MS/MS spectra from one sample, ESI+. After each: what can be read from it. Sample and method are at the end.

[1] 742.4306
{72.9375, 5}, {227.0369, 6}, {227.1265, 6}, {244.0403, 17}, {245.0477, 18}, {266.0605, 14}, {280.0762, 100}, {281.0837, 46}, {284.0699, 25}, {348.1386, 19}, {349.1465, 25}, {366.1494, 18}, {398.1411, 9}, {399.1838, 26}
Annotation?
No annotation. Retention 9.2 min.

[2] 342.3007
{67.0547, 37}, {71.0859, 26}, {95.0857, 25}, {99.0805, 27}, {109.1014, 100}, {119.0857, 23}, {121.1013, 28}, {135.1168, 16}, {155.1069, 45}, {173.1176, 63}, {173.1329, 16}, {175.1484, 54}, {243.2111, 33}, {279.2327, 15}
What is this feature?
Tentative composition C20H40NO3+. Estimated probability 0.54. Retention 9.6 min.

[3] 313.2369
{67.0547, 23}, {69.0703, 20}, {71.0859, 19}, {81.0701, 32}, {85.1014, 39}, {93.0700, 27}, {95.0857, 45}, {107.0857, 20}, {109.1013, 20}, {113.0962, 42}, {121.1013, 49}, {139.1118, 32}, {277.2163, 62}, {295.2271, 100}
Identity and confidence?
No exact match. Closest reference: FA 18:1;O2 ([M+H-H2O]+ 297.2424), shifted by +15.9949 (+O). Ion formula C18H33O4+. Likely change: an extra oxygen (hydroxylated or oxidized form). The formula is firmer than the structure. Retention 9.5 min.

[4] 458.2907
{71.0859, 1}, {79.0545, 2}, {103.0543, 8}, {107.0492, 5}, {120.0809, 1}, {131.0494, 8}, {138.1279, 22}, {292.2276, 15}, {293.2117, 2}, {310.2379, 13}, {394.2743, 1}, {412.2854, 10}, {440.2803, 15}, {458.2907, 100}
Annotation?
Composition C27H40NO5+; not identified further. Estimated probability 0.99. Retention 9.6 min.

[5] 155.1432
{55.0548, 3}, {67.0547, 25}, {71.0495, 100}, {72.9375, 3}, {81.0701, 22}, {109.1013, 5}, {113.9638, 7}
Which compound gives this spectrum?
Composition C10H19O+; not identified further. Estimated probability 1.00. Retention 9.5 min.

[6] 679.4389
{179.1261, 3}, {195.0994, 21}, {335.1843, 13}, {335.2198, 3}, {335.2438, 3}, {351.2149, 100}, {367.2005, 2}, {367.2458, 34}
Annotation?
Unknown. Retention 9.5 min.

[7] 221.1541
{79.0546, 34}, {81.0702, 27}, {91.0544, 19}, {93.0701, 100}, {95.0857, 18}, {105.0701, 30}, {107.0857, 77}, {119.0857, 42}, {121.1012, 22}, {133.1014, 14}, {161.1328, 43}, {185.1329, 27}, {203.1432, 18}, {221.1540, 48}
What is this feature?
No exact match. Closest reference: 7-methylidene-10-oxo-4-propan-2-ylundec-5-enoic acid, C=C(C=CC(CCC(=O)O)C(C)C)CCC(C)=O ([M+H-H2O]+ 235.1693), shifted by -14.0157 (-CH2). Ion formula C14H21O2+. The scaffold is a hypothesis. Retention 9.4 min.

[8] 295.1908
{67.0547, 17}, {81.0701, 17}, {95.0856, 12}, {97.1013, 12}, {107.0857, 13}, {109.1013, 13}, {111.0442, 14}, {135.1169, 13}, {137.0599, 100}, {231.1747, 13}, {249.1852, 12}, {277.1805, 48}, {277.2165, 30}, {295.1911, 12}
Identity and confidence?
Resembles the [M+H-2H2O]+ spectrum of FA 18:2;O3 (m/z 293.2111); the precursor differs by +O -CH2. That gives C17H27O4+. Treat the relationship as a lead only. Retention 9.5 min.

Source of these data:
Acquired on: Q Exactive
Sample: method: reverse phase C18, positive ESI, Q Exactive; material: Tomato; extract: methanol-water 1:1
Study: Burger ingredients common human diet
MassIVE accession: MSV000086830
